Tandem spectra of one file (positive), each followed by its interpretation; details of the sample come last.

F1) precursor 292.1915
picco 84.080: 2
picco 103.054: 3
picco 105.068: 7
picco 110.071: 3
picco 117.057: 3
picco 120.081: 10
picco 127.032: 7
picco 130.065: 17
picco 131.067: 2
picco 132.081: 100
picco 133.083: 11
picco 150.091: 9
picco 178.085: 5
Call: Likely formula C17H25NO3 ([M+H]+, ion C17H26NO3+). RT = 4.7 min.
Fragment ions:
- 150.091 C9H12NO+ loss of C8H14O2
- 132.081 C9H10N+ loss of C8H16O3
- 130.065 C9H8N+ loss of C8H18O3
- 120.081 C8H10N+ loss of C9H16O3

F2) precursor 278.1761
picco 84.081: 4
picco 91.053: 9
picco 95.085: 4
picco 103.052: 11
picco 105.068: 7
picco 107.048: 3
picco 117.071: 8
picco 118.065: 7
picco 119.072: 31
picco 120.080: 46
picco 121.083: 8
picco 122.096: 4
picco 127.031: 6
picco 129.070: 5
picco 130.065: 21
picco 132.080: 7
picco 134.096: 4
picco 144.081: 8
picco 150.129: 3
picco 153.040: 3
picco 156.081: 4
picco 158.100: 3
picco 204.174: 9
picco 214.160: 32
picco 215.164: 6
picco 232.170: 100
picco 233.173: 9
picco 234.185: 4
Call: Likely formula C16H23NO3 ([M+H]+, ion C16H24NO3+). Class: Carboxylic acids and derivatives. RT = 4.6 min.
Ranked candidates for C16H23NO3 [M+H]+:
- CCCCCC(=O)CNC(Cc1ccccc1)C(=O)O (in silico), p=18%
- something else, p=82%
Fragment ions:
- 234.185 C15H24NO+ loss of CO2
- 232.170 C15H22NO+ loss of CH2O2
- 204.174 C14H22N+ loss of C2H2O3
- 144.081 C10H10N+ loss of C6H14O3
- 134.096 C9H12N+ loss of C7H12O3
- 132.080 C9H10N+ loss of C7H14O3
- 130.065 C9H8N+ loss of C7H16O3
- 129.070 C10H9+ loss of C6H15NO3
- 122.096 C8H12N+ loss of C8H12O3
- 120.080 C8H10N+ loss of C8H14O3
- 119.072 C8H9N+•
- 118.065 C8H8N+ loss of C8H16O3
- 95.085 C7H11+ loss of C9H13NO3
- 84.081 C5H10N+ loss of C11H14O3

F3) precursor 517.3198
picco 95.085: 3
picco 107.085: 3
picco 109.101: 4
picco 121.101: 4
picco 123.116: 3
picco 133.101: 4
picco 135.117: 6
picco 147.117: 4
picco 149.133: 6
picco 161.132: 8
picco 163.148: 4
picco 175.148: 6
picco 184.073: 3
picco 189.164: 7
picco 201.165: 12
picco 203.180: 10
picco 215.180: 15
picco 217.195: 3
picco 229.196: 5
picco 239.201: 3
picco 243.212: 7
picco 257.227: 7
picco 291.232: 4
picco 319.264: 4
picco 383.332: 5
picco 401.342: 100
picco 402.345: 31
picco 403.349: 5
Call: Likely formula C27H48O7S ([M+H]+, ion C27H49O7S+). Class: Steroids and steroid derivatives. RT = 6.1 min.
Ranked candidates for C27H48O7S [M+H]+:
- CC(CO)CCCC(C)C1CCC2C3C(O)CC4C(O)C(OS(=O)(=O)O)CCC4(C)C3CCC12C, p=7%
- CC(CCCC(CO)COS(=O)(=O)O)C1CCC2C3C(O)CC4CC(O)CCC4(C)C3CCC12C (in silico), p=7%
- CC(CCCC(C)C1CCC2C3C(O)CC4C(O)C(O)CCC4(C)C3CCC12C)COS(=O)(=O)O, p=5%
- something else, p=81%
Fragment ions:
- 401.342 C24H49O2S+ loss of C3O5
- 383.332 C24H47OS+ loss of C3H2O6
- 319.264 C21H35O2+ loss of C6H14O5S
- 291.232 C19H31O2+
- 257.227 C19H29+
- 203.180 C15H23+
- 189.164 C14H21+
- 175.148 C13H19+
- 163.148 C12H19+
- 161.132 C12H17+
- 149.133 C11H17+
- 147.117 C11H15+
- 135.117 C10H15+
- 121.101 C9H13+
- 109.101 C8H13+

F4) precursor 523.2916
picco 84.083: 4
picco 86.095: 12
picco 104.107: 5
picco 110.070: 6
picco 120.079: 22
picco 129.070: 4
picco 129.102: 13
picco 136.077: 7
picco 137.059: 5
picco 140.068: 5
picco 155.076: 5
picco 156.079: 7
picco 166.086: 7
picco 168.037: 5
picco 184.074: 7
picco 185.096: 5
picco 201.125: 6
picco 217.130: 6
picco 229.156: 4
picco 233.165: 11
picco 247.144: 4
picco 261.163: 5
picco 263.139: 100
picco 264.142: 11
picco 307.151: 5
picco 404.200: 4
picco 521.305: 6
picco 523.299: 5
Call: Likely formula C29H38N4O5 ([M+H]+, ion C29H39N4O5+). RT = 4.6 min.
Ranked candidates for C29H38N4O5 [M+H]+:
- CCC(C)C(NC(=O)C(N)Cc1ccccc1)C(=O)N1CCCC1C(=O)NC(Cc1ccccc1)C(=O)O (in silico), p=10%
- CC(C)CC(NC(=O)C(N)Cc1ccccc1)C(=O)N1CCCC1C(=O)NC(Cc1ccccc1)C(=O)O (in silico), p=9%
- something else, p=81%
Fragment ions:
- 263.139 C14H19N2O3+
- 261.163 C20H21+
- 247.144 C14H19N2O2+
- 233.165 C14H21N2O+
- 185.096 C13H13O+
- 166.086 C9H12NO2+
- 137.059 C8H9O2+
- 129.102 C6H13N2O+
- 129.070 C10H9+
- 104.107 C5H14NO+
- 86.095 C5H12N+

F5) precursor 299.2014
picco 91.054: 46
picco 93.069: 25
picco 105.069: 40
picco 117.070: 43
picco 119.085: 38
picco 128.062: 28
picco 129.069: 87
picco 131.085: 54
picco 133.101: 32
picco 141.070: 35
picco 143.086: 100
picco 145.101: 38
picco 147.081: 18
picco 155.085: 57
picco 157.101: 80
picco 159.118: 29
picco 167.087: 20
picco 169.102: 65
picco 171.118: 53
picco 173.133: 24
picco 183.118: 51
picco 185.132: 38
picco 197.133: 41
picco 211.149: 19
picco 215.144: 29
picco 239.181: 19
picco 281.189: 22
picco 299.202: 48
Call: The ion is C20H27O2+. RT = 5.2 min.
Fragment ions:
- 299.202 C20H27O2+ (precursor)
- 281.189 C20H25O+ loss of H2O
- 197.133 C15H17+ loss of C5H10O2
- 185.132 C14H17+ loss of C6H10O2
- 173.133 C13H17+ loss of C7H10O2
- 169.102 C13H13+ loss of C7H14O2
- 157.101 C12H13+ loss of C8H14O2
- 155.085 C12H11+ loss of C8H16O2
- 147.081 C10H11O+ loss of C10H16O
- 145.101 C11H13+ loss of C9H14O2
- 143.086 C11H11+ loss of C9H16O2
- 141.070 C11H9+ loss of C9H18O2
- 133.101 C10H13+ loss of C10H14O2
- 131.085 C10H11+ loss of C10H16O2
- 129.069 C10H9+ loss of C10H18O2
- 128.062 C10H8+•
- 119.085 C9H11+ loss of C11H16O2
- 117.070 C9H9+ loss of C11H18O2
- 105.069 C8H9+ loss of C12H18O2
- 93.069 C7H9+
- 91.054 C7H7+

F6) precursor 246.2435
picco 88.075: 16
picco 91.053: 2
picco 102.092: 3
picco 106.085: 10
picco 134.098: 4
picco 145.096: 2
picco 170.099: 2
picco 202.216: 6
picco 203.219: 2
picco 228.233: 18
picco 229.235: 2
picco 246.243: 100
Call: The ion is C14H32NO2+. RT = 4.9 min.
Fragment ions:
- 246.243 C14H32NO2+ (precursor)
- 228.233 C14H30NO+ loss of H2O
- 202.216 C12H28NO+ loss of C2H4O

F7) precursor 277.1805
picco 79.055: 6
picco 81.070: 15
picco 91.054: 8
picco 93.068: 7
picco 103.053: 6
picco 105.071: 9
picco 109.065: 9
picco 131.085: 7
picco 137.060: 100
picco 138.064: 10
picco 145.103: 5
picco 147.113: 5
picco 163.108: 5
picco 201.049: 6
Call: The ion is C17H25O3+. Another ion of the same compound would help confirm this. RT = 5.7 min.
Fragment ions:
- 137.060 C8H9O2+ loss of C9H16O
- 131.085 C10H11+ loss of C7H14O3
- 109.065 C7H9O+ loss of C10H16O2
- 103.053 C8H7+ loss of C9H18O3
- 91.054 C7H7+ loss of C10H18O3
- 81.070 C6H9+ loss of C11H16O3

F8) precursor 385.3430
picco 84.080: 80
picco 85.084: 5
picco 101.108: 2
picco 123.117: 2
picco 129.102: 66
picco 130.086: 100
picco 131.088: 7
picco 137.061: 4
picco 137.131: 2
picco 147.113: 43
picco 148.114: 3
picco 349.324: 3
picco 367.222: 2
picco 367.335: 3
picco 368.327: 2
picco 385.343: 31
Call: [M+H]+, C22H44N2O3, CCCCCCCCCCCCCCCC(=O)NC(CCCCN)C(=O)O, Lys-C16:0 [level 2] Alternative with the same formula: CCCCCCCCCCCCCCCC(=O)NCCCCC(N)C(=O)O. Class: Carboxylic acids and derivatives. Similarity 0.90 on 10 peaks. RT = 6.0 min.
Fragment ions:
- 385.343 C22H45N2O3+ (precursor)
- 147.113 C6H15N2O2+
- 130.086 C6H12NO2+
- 129.102 C6H13N2O+
- 123.117 C9H15+
- 101.108 C5H13N2+
- 84.080 C5H10N+

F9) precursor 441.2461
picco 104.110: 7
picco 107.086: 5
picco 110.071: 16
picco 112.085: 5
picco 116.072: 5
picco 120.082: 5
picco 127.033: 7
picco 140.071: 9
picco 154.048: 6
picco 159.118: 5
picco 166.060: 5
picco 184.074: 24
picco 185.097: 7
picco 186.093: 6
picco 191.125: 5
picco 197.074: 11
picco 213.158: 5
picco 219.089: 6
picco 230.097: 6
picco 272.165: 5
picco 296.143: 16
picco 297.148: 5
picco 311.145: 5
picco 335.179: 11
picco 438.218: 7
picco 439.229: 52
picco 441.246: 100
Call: No confident match or formula. RT = 4.6 min

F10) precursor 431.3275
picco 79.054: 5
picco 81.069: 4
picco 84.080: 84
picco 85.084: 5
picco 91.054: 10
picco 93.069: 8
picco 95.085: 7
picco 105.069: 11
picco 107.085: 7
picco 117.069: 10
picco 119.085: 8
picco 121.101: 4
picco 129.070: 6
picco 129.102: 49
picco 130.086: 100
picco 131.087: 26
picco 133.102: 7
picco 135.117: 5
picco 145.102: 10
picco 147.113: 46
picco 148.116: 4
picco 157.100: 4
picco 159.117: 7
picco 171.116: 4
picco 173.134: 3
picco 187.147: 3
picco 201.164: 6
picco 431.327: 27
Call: FA 20:5 amide of lysine, C26H42N2O3, [M+H]+ (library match). Class: N-acyl amide. RT = 5.7 min.
Fragment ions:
- 431.327 C26H43N2O3+ (precursor)
- 201.164 C15H21+
- 187.147 C14H19+
- 171.116 C13H15+
- 159.117 C12H15+
- 157.100 C12H13+
- 147.113 C6H15N2O2+
- 145.102 C11H13+
- 135.117 C10H15+
- 133.102 C10H13+
- 130.086 C6H12NO2+
- 129.102 C6H13N2O+
- 129.070 C10H9+
- 121.101 C9H13+
- 119.085 C9H11+
- 117.069 C9H9+
- 107.085 C8H11+
- 105.069 C8H9+
- 95.085 C7H11+
- 93.069 C7H9+
- 91.054 C7H7+
- 84.080 C5H10N+
- 81.069 C6H9+
- 79.054 C6H7+

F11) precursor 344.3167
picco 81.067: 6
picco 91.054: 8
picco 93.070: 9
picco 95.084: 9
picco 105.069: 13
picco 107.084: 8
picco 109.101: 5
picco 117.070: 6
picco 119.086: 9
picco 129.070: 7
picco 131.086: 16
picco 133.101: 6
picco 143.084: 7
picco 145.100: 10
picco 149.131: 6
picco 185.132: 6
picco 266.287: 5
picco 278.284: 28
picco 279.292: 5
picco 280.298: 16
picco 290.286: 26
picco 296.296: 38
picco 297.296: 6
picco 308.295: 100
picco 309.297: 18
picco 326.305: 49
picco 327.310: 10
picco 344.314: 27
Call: Likely formula C20H41NO3 ([M+H]+, ion C20H42NO3+). RT = 6.0 min.
Fragment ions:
- 344.314 C20H42NO3+ (precursor)
- 326.305 C20H40NO2+ loss of H2O
- 308.295 C20H38NO+ loss of 2 H2O
- 280.298 C19H38N+ loss of CH2O2 + H2O
- 278.284 C19H36N+ loss of CH6O3
- 145.100 C11H13+ loss of C9H29NO3
- 133.101 C10H13+
- 131.086 C10H11+
- 119.086 C9H11+
- 117.070 C9H9+
- 109.101 C8H13+
- 105.069 C8H9+
- 93.070 C7H9+
- 91.054 C7H7+

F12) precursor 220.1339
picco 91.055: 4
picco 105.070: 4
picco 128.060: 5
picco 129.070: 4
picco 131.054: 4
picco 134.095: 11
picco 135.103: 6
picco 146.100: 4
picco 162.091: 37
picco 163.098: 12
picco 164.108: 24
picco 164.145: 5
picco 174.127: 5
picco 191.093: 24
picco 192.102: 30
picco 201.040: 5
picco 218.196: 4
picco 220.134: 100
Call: Likely formula C13H17NO2 ([M+H]+, ion C13H18NO2+). RT = 4.6 min.
Ranked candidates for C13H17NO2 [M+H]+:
- 2-ethoxy-4-pyrrolidin-1-ylbenzaldehyde, CCOc1cc(N2CCCC2)ccc1C=O, p=20%
- something else, p=80%
Fragment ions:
- 220.134 C13H18NO2+ (precursor)
- 192.102 C11H14NO2+ loss of C2H4
- 191.093 C11H13NO2+•
- 174.127 C12H16N+ loss of CH2O2
- 163.098 C10H13NO+•
- 162.091 C10H12NO+ loss of C3H6O
- 135.103 C9H13N+•
- 134.095 C9H12N+ loss of C4H6O2
- 129.070 C10H9+ loss of C3H9NO2
- 105.070 C8H9+ loss of C5H9NO2
- 91.055 C7H7+ loss of C6H11NO2

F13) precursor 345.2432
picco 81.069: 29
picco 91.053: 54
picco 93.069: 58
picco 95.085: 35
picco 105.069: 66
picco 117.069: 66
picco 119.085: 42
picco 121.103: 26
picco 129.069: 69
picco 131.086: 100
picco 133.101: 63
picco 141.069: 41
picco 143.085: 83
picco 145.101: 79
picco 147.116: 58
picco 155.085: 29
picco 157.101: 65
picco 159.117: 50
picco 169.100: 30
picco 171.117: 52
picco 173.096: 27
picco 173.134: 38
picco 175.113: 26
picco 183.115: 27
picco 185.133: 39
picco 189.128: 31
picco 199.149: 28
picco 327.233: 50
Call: The ion is C22H33O3+. RT = 5.6 min.
Fragment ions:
- 327.233 C22H31O2+ loss of H2O
- 189.128 C13H17O+ loss of C9H16O2
- 185.133 C14H17+ loss of C8H16O3
- 173.096 C12H13O+ loss of C10H20O2
- 171.117 C13H15+ loss of C9H18O3
- 169.100 C13H13+ loss of C9H20O3
- 159.117 C12H15+ loss of C10H18O3
- 157.101 C12H13+ loss of C10H20O3
- 155.085 C12H11+ loss of C10H22O3
- 147.116 C11H15+ loss of C11H18O3
- 145.101 C11H13+
- 143.085 C11H11+
- 141.069 C11H9+
- 133.101 C10H13+
- 131.086 C10H11+
- 129.069 C10H9+
- 119.085 C9H11+
- 117.069 C9H9+
- 105.069 C8H9+
- 95.085 C7H11+
- 93.069 C7H9+
- 91.053 C7H7+
- 81.069 C6H9+

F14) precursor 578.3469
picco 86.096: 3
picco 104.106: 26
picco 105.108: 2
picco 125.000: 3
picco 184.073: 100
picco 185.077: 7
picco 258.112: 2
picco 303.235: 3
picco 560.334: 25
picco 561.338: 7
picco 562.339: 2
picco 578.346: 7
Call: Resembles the [M+H]+ spectrum of LPC 18:2 (m/z 520.3398); the precursor differs by +C2H2O2. So [M+H]+ of C28H52NO9P. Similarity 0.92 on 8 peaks. RT = 5.1 min.
Fragment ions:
- 578.346 C28H53NO9P+ (precursor)
- 560.334 C28H51NO8P+ loss of H2O
- 184.073 C5H15NO4P+
- 125.000 C2H6O4P+
- 104.106 C5H14NO+
- 86.096 C5H12N+

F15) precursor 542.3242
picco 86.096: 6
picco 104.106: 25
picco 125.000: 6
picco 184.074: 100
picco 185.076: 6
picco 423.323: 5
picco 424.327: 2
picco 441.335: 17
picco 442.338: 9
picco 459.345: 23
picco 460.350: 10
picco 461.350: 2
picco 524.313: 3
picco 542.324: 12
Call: lysophosphatidylcholine; LPC 20:5; C28H48NO7P; [M+H]+. RT = 6.1 min.
Fragment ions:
- 542.324 C28H49NO7P+ (precursor)
- 184.074 C5H15NO4P+
- 125.000 C2H6O4P+
- 104.106 C5H14NO+
- 86.096 C5H12N+

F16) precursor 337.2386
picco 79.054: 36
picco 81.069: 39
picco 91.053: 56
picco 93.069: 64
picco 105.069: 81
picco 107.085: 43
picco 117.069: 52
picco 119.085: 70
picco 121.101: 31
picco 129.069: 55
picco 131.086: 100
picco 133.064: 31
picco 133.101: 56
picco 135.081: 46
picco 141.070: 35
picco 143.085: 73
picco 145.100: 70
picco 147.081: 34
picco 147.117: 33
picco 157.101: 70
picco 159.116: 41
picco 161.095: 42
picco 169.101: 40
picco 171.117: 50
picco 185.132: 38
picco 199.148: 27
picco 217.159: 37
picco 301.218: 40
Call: The ion is C20H33O4+. RT = 5.5 min.
Fragment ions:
- 217.159 C15H21O+ loss of C5H12O3
- 185.132 C14H17+ loss of C6H16O4
- 171.117 C13H15+ loss of C7H18O4
- 169.101 C13H13+ loss of C7H20O4
- 161.095 C11H13O+ loss of C9H20O3
- 159.116 C12H15+ loss of C8H18O4
- 157.101 C12H13+ loss of C8H20O4
- 147.117 C11H15+ loss of C9H18O4
- 145.100 C11H13+ loss of C9H20O4
- 143.085 C11H11+ loss of C9H22O4
- 141.070 C11H9+ loss of C9H24O4
- 135.081 C9H11O+
- 133.101 C10H13+
- 133.064 C9H9O+
- 131.086 C10H11+
- 129.069 C10H9+
- 121.101 C9H13+
- 119.085 C9H11+
- 117.069 C9H9+
- 107.085 C8H11+
- 105.069 C8H9+
- 93.069 C7H9+
- 91.053 C7H7+
- 81.069 C6H9+
- 79.054 C6H7+

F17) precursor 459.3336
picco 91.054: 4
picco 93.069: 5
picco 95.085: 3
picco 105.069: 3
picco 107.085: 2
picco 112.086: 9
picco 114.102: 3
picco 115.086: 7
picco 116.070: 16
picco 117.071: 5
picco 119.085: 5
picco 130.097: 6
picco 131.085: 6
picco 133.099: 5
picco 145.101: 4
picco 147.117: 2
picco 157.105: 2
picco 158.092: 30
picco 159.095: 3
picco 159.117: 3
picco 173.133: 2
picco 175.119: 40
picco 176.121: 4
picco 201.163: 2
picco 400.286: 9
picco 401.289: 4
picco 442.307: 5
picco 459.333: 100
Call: Likely formula C26H42N4O3 ([M+H]+, ion C26H43N4O3+). Class: Carboxylic acids and derivatives. RT = 5.7 min.
Fragment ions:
- 459.333 C26H43N4O3+ (precursor)
- 442.307 C26H40N3O3+ loss of NH3
- 400.286 C25H38NO3+ loss of CH5N3
- 201.163 C15H21+
- 175.119 C6H15N4O2+
- 173.133 C13H17+
- 159.117 C12H15+
- 158.092 C6H12N3O2+
- 147.117 C11H15+
- 145.101 C11H13+
- 131.085 C10H11+
- 130.097 C5H12N3O+
- 119.085 C9H11+
- 116.070 C5H10NO2+
- 115.086 C5H11N2O+
- 114.102 C5H12N3+
- 112.086 C5H10N3+
- 107.085 C8H11+
- 105.069 C8H9+
- 95.085 C7H11+
- 93.069 C7H9+
- 91.054 C7H7+

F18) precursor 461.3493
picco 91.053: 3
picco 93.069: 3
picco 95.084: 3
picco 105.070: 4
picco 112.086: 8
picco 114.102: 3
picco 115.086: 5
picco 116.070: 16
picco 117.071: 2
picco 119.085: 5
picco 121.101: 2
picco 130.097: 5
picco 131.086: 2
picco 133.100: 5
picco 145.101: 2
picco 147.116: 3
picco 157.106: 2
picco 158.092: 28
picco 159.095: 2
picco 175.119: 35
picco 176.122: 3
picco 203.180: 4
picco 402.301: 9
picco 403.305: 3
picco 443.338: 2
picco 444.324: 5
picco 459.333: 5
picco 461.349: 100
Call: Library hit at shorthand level: FA 20:4 amide of arginine | C26H44N4O3 | [M+H]+. (N-acyl amide). RT = 5.9 min.
Fragment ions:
- 461.349 C26H45N4O3+ (precursor)
- 443.338 C26H43N4O2+ loss of H2O
- 402.301 C25H40NO3+ loss of CH5N3
- 203.180 C15H23+
- 175.119 C6H15N4O2+
- 158.092 C6H12N3O2+
- 147.116 C11H15+
- 145.101 C11H13+
- 133.100 C10H13+
- 131.086 C10H11+
- 130.097 C5H12N3O+
- 121.101 C9H13+
- 119.085 C9H11+
- 116.070 C5H10NO2+
- 115.086 C5H11N2O+
- 114.102 C5H12N3+
- 112.086 C5H10N3+
- 105.070 C8H9+
- 95.084 C7H11+
- 93.069 C7H9+
- 91.053 C7H7+

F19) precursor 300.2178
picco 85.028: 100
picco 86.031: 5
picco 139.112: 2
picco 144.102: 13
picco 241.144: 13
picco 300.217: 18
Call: acylcarnitine; CAR 9:1; C16H29NO4; [M+H]+. The chain is known only by its carbons and double bonds. RT = 4.6 min.
Fragment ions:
- 300.217 C16H30NO4+ (precursor)
- 144.102 C7H14NO2+ loss of C9H16O2
- 85.028 C4H5O2+

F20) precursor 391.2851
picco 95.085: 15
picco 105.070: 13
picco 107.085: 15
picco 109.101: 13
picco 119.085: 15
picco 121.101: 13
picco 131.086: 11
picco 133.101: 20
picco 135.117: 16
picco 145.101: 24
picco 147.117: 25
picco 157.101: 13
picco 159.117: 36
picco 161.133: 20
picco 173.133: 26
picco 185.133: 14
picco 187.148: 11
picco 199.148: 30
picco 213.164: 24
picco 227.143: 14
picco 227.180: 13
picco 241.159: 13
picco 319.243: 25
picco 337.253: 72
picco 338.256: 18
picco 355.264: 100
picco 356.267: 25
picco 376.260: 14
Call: Likely formula C24H38O4 ([M+H]+, ion C24H39O4+). Class: Steroids and steroid derivatives. RT = 6.0 min.
Ranked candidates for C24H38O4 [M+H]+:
- 3beta,6beta-Dihydroxychol-4-en-24-oic Acid, CC(CCC(=O)O)C1CCC2C3CC(O)C4=CC(O)CCC4(C)C3CCC12C, p=6%
- 3beta,7beta-Dihydroxychol-5-en-24-oic Acid, CC(CCC(=O)O)C1CCC2C3C(O)C=C4CC(O)CCC4(C)C3CCC12C, p=6%
- something else, p=88%
Fragment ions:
- 376.260 C23H36O4+•
- 355.264 C24H35O2+ loss of 2 H2O
- 337.253 C24H33O+ loss of 3 H2O
- 227.180 C17H23+ loss of C7H16O4
- 199.148 C15H19+ loss of C9H20O4
- 187.148 C14H19+
- 185.133 C14H17+
- 173.133 C13H17+
- 161.133 C12H17+
- 159.117 C12H15+
- 157.101 C12H13+
- 147.117 C11H15+
- 145.101 C11H13+
- 135.117 C10H15+
- 133.101 C10H13+
- 131.086 C10H11+
- 121.101 C9H13+
- 119.085 C9H11+
- 109.101 C8H13+
- 107.085 C8H11+
- 105.070 C8H9+
- 95.085 C7H11+

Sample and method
Species: Kyphosus vaigiensis
Acquired on: maXis
Preparation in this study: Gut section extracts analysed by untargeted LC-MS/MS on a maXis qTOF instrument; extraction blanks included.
Treatment: Gracilaria diet
Material: gut (foregut or midgut)
Setting: farmed
Project: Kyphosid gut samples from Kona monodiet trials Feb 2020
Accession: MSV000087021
